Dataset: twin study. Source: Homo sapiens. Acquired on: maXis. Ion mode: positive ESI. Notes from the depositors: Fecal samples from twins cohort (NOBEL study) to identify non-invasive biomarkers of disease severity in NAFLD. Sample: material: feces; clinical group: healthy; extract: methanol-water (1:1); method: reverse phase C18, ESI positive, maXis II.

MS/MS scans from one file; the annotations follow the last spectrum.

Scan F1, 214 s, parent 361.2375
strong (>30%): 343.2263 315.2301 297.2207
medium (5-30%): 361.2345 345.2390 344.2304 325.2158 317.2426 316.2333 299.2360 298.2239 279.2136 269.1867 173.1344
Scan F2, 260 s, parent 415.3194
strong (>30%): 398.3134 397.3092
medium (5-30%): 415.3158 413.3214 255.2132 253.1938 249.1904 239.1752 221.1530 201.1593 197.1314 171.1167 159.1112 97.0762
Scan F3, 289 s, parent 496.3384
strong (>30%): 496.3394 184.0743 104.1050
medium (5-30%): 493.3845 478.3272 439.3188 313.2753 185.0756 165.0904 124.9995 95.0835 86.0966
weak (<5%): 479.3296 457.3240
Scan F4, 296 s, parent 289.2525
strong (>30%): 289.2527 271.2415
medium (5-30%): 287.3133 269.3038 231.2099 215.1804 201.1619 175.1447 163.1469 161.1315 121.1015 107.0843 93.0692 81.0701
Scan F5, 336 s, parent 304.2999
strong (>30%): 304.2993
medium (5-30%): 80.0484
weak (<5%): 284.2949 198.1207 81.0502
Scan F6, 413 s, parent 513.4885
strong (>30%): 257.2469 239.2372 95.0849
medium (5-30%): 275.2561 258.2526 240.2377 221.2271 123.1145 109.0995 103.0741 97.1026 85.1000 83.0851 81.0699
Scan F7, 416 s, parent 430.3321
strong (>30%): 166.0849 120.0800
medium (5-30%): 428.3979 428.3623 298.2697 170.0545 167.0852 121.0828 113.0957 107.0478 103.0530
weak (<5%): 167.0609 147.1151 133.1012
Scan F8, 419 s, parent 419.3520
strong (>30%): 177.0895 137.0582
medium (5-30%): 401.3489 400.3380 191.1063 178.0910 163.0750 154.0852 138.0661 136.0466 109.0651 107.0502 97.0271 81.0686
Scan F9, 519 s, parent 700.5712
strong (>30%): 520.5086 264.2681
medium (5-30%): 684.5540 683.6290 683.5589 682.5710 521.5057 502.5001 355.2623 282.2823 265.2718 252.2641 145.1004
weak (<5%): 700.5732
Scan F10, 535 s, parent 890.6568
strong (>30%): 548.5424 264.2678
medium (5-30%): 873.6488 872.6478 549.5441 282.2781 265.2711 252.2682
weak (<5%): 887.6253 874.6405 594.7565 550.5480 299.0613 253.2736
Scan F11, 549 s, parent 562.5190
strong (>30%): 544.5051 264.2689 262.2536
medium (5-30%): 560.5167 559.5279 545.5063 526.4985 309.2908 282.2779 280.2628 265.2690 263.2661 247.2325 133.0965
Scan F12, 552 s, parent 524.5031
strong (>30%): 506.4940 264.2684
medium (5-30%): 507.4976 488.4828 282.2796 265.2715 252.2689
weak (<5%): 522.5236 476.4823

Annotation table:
F1 (361.2375): Ion C22H33O4+, likely [M+H]+ of C22H32O4; structure open. (p = 0.95).
Assigned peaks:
  361.2345: C22H33O4+ precursor
  343.2263: C22H31O3+ (H2O lost)
  325.2158: C22H29O2+ (2 H2O lost)
  315.2301: C21H31O2+ (CH2O2 lost)
  299.2360: C21H31O+ (CH2O3 lost)
  297.2207: C21H29O+ (CH2O2 + H2O lost)
Possible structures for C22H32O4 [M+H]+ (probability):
  CC(C(=O)O)C1CCC2C3CCC4CC5CCC4(C)C3(O5)C(=O)CC12C (0.10)
  CC(=O)C1(O)CCC2C3CC=C4CC(OC=O)CCC4(C)C3CCC21C (0.03)
  CC(=O)C1(C(=O)O)CCC2C3CC=C4CC(O)CCC4(C)C3CCC21C (0.03)
  something else (0.84)
F2 (415.3194): The ion is C27H43O3+. Likely class: Steroids and steroid derivatives.
Assigned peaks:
  415.3158: C27H43O3+ precursor
  397.3092: C27H41O2+ (H2O lost)
  253.1938: C19H25+
  221.1530: C14H21O2+
  197.1314: C15H17+
  171.1167: C13H15+
F3 (496.3384): The ion is C24H51NO7P+. Likely class: Glycerophospholipids.
Assigned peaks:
  496.3394: C24H51NO7P+ precursor
  478.3272: C24H49NO6P+ (H2O lost)
  457.3240: C22H50O7P+ (C2HN lost)
  313.2753: C22H35N+•
  184.0743: C12H10NO+
  165.0904: C10H13O2+
  124.9995: C2H6O4P+
  86.0966: C5H12N+
F4 (289.2525): The ion is C20H33O+.
Assigned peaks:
  289.2527: C20H33O+ precursor
  271.2415: C20H31+ (H2O lost)
  231.2099: C17H27+ (C3H6O lost)
  201.1619: C15H21+ (C5H12O lost)
  163.1469: C12H19+
  161.1315: C12H17+
  107.0843: C8H11+
  93.0692: C7H9+
  81.0701: C6H9+
Possible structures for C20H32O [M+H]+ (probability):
  C=C1CCC2C3CCC4CC(O)CCC4(C)C3CCC12C (0.15)
  C=C1CCC2C3C(C)CC4CC(O)CCC4C3CCC12C (0.03)
  something else (0.82)
F5 (304.2999): The ion is C21H38N+. Likely class: Pyridines and derivatives.
Assigned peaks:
  304.2993: C21H38N+ precursor
  80.0484: C5H6N+
F6 (513.4885): The ion is C32H65O4+. Likely class: Fatty Acyls.
Assigned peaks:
  275.2561: C16H35O3+
  257.2469: C16H33O2+
  103.0741: C5H11O2+
  95.0849: C7H11+
  85.1000: C6H13+
  83.0851: C6H11+
  81.0699: C6H9+
F7 (430.3321): Ion C27H44NO3+, likely [M+H]+ of C27H43NO3; structure open. Likely class: Carboxylic acids and derivatives. (p = 0.94).
Assigned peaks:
  167.0852: C13H11+
  166.0849: C9H12NO2+
  147.1151: C11H15+
  133.1012: C10H13+
  120.0800: C8H10N+
  113.0957: C7H13O+
  107.0478: C7H7O+
  103.0530: C8H7+
F8 (419.3520): Ion C27H47O3+, likely [M+H]+ of C27H46O3; structure open. Likely class: Prenol lipids.
Assigned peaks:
  191.1063: C12H15O2+
  177.0895: C11H13O2+
  163.0750: C10H11O2+
  138.0661: C8H10O2+•
  137.0582: C8H9O2+
  109.0651: C7H9O+
  97.0271: C5H5O2+
  81.0686: C6H9+
Possible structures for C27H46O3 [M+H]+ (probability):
  Cc1cc(O)cc2c1OC(C)(CCCC(C)CCCC(C)CCCC(C)CO)CC2 (0.49)
  something else (0.51)
F9 (700.5712): HexCer 18:1;O2/16:0, C40H77NO8, [M+H]+; hexosylceramide by its class-specific fragments.
Assigned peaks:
  700.5732: C40H78NO8+ precursor
  521.5057: C38H65+
  355.2623: C24H35O2+
  264.2681: C18H34N+
  145.1004: C11H13+
F10 (890.6568): Ion C48H92NO13+, likely [M+H]+ of C48H91NO13; structure open. Likely class: Sphingolipids.
Assigned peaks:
  282.2781: C18H36NO+
  264.2678: C18H34N+
  252.2682: C17H34N+
F11 (562.5190): [M+H]+ of Cer 18:1;O2/18:2, C36H67NO3 (rule-based lipid annotation). Double-bond positions are not determined.
Assigned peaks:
  544.5051: C36H66NO2+ (H2O lost)
  282.2779: C18H36NO+
  280.2628: C18H34NO+
F12 (524.5031): Lipid: Cer 18:1;O2/15:0 (C33H65NO3, [M+H]+).
Assigned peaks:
  264.2684: C18H34N+
